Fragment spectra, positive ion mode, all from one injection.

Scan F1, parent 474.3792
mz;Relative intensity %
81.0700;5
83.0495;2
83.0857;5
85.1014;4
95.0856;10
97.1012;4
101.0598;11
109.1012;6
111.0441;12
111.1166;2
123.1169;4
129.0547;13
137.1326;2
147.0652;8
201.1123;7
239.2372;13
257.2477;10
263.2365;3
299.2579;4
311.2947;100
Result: Ion formula probably C26H52NO6+. Confidence 0.51. It comes off at 11.8 min.
Peak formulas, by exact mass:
m/z 81.0700 C6H9+
m/z 83.0857 C6H11+
m/z 95.0856 C7H11+
m/z 97.1012 C7H13+
m/z 101.0598 C5H9O2+
m/z 109.1012 C8H13+
m/z 111.0441 C6H7O2+
m/z 123.1169 C9H15+
m/z 201.1123 C10H17O4+
m/z 239.2372 C16H31O+
m/z 257.2477 C16H33O2+
m/z 311.2947 C20H39O2+

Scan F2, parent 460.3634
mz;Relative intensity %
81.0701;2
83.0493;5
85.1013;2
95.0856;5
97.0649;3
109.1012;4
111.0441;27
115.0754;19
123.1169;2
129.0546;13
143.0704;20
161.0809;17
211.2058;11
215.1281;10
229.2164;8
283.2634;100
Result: Likely formula C25H46O6 ([M+NH4]+, ion C25H50NO6+). Confidence 0.99. It comes off at 11.8 min.
Peak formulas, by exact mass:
m/z 83.0493 C5H7O+
m/z 95.0856 C7H11+
m/z 111.0441 C6H7O2+
m/z 115.0754 C6H11O2+
m/z 143.0704 C7H11O3+
m/z 161.0809 C7H13O4+
m/z 211.2058 C14H27O+
m/z 215.1281 C11H19O4+
m/z 229.2164 C14H29O2+
m/z 283.2634 C18H35O2+

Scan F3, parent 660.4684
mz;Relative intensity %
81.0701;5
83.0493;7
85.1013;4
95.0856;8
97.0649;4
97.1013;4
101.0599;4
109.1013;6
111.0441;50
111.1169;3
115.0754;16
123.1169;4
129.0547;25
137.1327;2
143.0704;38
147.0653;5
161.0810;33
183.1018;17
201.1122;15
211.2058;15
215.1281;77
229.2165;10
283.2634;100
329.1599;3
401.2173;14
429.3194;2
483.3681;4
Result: Likely formula C35H62O10 ([M+NH4]+, ion C35H66NO10+). Confidence 0.99. It comes off at 11.9 min.
Peak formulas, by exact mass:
m/z 81.0701 C6H9+
m/z 83.0493 C5H7O+
m/z 95.0856 C7H11+
m/z 109.1013 C8H13+
m/z 111.0441 C6H7O2+
m/z 115.0754 C6H11O2+
m/z 123.1169 C9H15+
m/z 143.0704 C7H11O3+
m/z 161.0810 C7H13O4+
m/z 183.1018 C10H15O3+
m/z 201.1122 C10H17O4+
m/z 211.2058 C14H27O+
m/z 215.1281 C11H19O4+
m/z 229.2165 C14H29O2+
m/z 283.2634 C18H35O2+
m/z 401.2173 C20H33O8+
m/z 483.3681 C28H51O6+

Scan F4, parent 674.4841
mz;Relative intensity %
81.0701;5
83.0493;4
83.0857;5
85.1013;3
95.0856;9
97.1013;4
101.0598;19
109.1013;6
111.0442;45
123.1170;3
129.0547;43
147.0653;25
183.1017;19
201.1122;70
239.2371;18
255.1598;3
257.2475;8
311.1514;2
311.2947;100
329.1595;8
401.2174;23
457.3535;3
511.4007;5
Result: Likely formula C36H64O10 ([M+NH4]+, ion C36H68NO10+). Confidence 0.98. It comes off at 12.0 min.
Peak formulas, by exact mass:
m/z 81.0701 C6H9+
m/z 83.0493 C5H7O+
m/z 83.0857 C6H11+
m/z 95.0856 C7H11+
m/z 101.0598 C5H9O2+
m/z 109.1013 C8H13+
m/z 111.0442 C6H7O2+
m/z 183.1017 C10H15O3+
m/z 201.1122 C10H17O4+
m/z 239.2371 C16H31O+
m/z 257.2475 C16H33O2+
m/z 311.2947 C20H39O2+
m/z 329.1595 C16H25O7+
m/z 401.2174 C20H33O8+
m/z 511.4007 C30H55O6+

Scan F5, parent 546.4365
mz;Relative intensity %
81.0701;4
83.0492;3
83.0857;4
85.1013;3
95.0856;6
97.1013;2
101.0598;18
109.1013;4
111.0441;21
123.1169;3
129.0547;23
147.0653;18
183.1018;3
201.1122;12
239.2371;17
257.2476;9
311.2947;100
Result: Composition C30H60NO7+; not identified further. Likely class: Fatty Acyls. Confidence 0.99. It comes off at 12.0 min.
Peak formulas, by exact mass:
m/z 81.0701 C6H9+
m/z 95.0856 C7H11+
m/z 101.0598 C5H9O2+
m/z 109.1013 C8H13+
m/z 111.0441 C6H7O2+
m/z 201.1122 C10H17O4+
m/z 239.2371 C16H31O+
m/z 257.2476 C16H33O2+
m/z 311.2947 C20H39O2+

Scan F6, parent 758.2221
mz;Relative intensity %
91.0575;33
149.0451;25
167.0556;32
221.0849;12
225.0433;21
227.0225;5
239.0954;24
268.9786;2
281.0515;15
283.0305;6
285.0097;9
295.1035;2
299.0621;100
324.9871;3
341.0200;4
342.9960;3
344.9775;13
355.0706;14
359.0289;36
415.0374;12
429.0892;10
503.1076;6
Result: Not annotated. It comes off at 12.3 min.

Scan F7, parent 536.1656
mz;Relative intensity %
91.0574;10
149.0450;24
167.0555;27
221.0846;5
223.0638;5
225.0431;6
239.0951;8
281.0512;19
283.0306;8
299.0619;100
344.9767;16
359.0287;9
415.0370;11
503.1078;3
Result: Unknown. It comes off at 12.4 min.

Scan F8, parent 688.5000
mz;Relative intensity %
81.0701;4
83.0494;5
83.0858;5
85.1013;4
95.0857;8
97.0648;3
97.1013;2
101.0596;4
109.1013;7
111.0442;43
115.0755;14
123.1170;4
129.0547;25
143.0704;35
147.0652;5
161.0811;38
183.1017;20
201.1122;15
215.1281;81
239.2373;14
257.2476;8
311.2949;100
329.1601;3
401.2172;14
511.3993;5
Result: Likely formula C37H66O10 ([M+NH4]+, ion C37H70NO10+). Confidence 0.97. It comes off at 12.5 min.
Peak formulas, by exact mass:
m/z 81.0701 C6H9+
m/z 83.0494 C5H7O+
m/z 83.0858 C6H11+
m/z 85.1013 C6H13+
m/z 95.0857 C7H11+
m/z 109.1013 C8H13+
m/z 111.0442 C6H7O2+
m/z 115.0755 C6H11O2+
m/z 123.1170 C9H15+
m/z 143.0704 C7H11O3+
m/z 161.0811 C7H13O4+
m/z 183.1017 C10H15O3+
m/z 201.1122 C10H17O4+
m/z 215.1281 C11H19O4+
m/z 239.2373 C16H31O+
m/z 257.2476 C16H33O2+
m/z 311.2949 C20H39O2+
m/z 401.2172 C20H33O8+
m/z 511.3993 C30H55O6+

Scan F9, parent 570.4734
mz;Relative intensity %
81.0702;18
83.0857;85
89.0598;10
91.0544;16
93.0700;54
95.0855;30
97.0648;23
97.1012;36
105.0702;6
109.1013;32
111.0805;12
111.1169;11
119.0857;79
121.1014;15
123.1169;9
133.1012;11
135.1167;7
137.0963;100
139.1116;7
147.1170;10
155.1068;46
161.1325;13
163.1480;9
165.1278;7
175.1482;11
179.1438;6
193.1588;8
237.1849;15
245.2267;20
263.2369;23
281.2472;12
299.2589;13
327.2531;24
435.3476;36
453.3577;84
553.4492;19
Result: Likely formula C33H60O6 ([M+NH4]+, ion C33H64NO6+). Confidence 0.97. It comes off at 12.6 min.
Peak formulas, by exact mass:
m/z 81.0702 C6H9+
m/z 83.0857 C6H11+
m/z 91.0544 C7H7+
m/z 93.0700 C7H9+
m/z 95.0855 C7H11+
m/z 97.0648 C6H9O+
m/z 97.1012 C7H13+
m/z 105.0702 C8H9+
m/z 109.1013 C8H13+
m/z 111.0805 C7H11O+
m/z 111.1169 C8H15+
m/z 119.0857 C9H11+
m/z 121.1014 C9H13+
m/z 123.1169 C9H15+
m/z 133.1012 C10H13+
m/z 135.1167 C10H15+
m/z 137.0963 C9H13O+
m/z 139.1116 C9H15O+
m/z 147.1170 C11H15+
m/z 155.1068 C9H15O2+
m/z 161.1325 C12H17+
m/z 163.1480 C12H19+
m/z 165.1278 C11H17O+
m/z 175.1482 C13H19+
m/z 179.1438 C12H19O+
m/z 193.1588 C13H21O+
m/z 237.1849 C15H25O2+
m/z 245.2267 C18H29+
m/z 263.2369 C18H31O+
m/z 281.2472 C18H33O2+
m/z 299.2589 C18H35O3+
m/z 327.2531 C19H35O4+
m/z 453.3577 C27H49O5+

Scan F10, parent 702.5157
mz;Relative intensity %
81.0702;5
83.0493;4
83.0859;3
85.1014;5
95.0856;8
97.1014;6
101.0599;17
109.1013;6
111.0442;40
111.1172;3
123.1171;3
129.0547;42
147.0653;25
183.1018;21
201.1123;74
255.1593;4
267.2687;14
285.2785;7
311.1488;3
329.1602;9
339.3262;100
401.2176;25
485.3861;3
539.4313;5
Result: Likely formula C38H68O10 ([M+NH4]+, ion C38H72NO10+). Confidence 0.99. It comes off at 12.6 min.
Peak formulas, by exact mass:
m/z 81.0702 C6H9+
m/z 85.1014 C6H13+
m/z 95.0856 C7H11+
m/z 97.1014 C7H13+
m/z 101.0599 C5H9O2+
m/z 109.1013 C8H13+
m/z 111.0442 C6H7O2+
m/z 183.1018 C10H15O3+
m/z 201.1123 C10H17O4+
m/z 267.2687 C18H35O+
m/z 285.2785 C18H37O2+
m/z 329.1602 C16H25O7+
m/z 339.3262 C22H43O2+
m/z 401.2176 C20H33O8+
m/z 539.4313 C32H59O6+

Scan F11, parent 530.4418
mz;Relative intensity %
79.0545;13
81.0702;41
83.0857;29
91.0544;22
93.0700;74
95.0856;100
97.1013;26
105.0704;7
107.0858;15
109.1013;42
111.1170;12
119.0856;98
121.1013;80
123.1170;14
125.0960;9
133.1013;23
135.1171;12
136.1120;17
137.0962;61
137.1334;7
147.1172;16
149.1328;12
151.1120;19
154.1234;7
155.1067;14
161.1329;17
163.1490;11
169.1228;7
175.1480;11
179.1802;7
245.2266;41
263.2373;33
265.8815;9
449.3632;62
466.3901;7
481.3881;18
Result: Ion formula probably C30H60NO6+. Confidence 0.88. It comes off at 12.7 min.
Peak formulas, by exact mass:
m/z 79.0545 C6H7+
m/z 81.0702 C6H9+
m/z 83.0857 C6H11+
m/z 91.0544 C7H7+
m/z 93.0700 C7H9+
m/z 95.0856 C7H11+
m/z 97.1013 C7H13+
m/z 105.0704 C8H9+
m/z 107.0858 C8H11+
m/z 109.1013 C8H13+
m/z 111.1170 C8H15+
m/z 119.0856 C9H11+
m/z 121.1013 C9H13+
m/z 123.1170 C9H15+
m/z 125.0960 C8H13O+
m/z 133.1013 C10H13+
m/z 135.1171 C10H15+
m/z 137.0962 C9H13O+
m/z 137.1334 C10H17+
m/z 147.1172 C11H15+
m/z 149.1328 C11H17+
m/z 151.1120 C10H15O+
m/z 154.1234 C9H16NO+
m/z 155.1067 C9H15O2+
m/z 161.1329 C12H17+
m/z 163.1490 C12H19+
m/z 169.1228 C10H17O2+
m/z 175.1480 C13H19+
m/z 179.1802 C13H23+
m/z 245.2266 C18H29+
m/z 263.2373 C18H31O+
m/z 449.3632 C28H49O4+ loss of C2H11NO2
m/z 466.3901 C28H52NO4+ loss of C2H8O2
m/z 481.3881 C29H53O5+ loss of CH7NO

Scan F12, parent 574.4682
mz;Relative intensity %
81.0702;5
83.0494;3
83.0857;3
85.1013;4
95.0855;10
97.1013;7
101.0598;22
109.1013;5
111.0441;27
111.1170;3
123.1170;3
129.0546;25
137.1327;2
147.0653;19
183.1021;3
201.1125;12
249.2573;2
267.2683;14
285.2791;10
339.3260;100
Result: Composition C32H64NO7+; not identified further. Confidence 0.99. It comes off at 12.8 min.
Peak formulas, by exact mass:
m/z 81.0702 C6H9+
m/z 85.1013 C6H13+
m/z 95.0855 C7H11+
m/z 97.1013 C7H13+
m/z 101.0598 C5H9O2+
m/z 109.1013 C8H13+
m/z 111.0441 C6H7O2+
m/z 201.1125 C10H17O4+
m/z 267.2683 C18H35O+
m/z 285.2791 C18H37O2+
m/z 339.3260 C22H43O2+

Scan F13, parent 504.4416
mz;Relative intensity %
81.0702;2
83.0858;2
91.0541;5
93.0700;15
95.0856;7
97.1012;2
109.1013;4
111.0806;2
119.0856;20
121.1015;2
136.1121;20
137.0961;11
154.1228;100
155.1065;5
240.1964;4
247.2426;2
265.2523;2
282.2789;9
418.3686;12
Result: Composition C32H58NO3+; not identified further. Likely class: Fatty Acyls. Confidence 0.96. It comes off at 12.8 min.
Peak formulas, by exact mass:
m/z 91.0541 C7H7+
m/z 93.0700 C7H9+
m/z 95.0856 C7H11+
m/z 119.0856 C9H11+
m/z 136.1121 C9H14N+
m/z 137.0961 C9H13O+
m/z 154.1228 C9H16NO+
m/z 155.1065 C9H15O2+
m/z 240.1964 C14H26NO2+
m/z 282.2789 C18H36NO+
m/z 418.3686 C27H48NO2+ loss of C5H10O

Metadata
Source given for the study: environmental samples
MS platform: Q Exactive
Study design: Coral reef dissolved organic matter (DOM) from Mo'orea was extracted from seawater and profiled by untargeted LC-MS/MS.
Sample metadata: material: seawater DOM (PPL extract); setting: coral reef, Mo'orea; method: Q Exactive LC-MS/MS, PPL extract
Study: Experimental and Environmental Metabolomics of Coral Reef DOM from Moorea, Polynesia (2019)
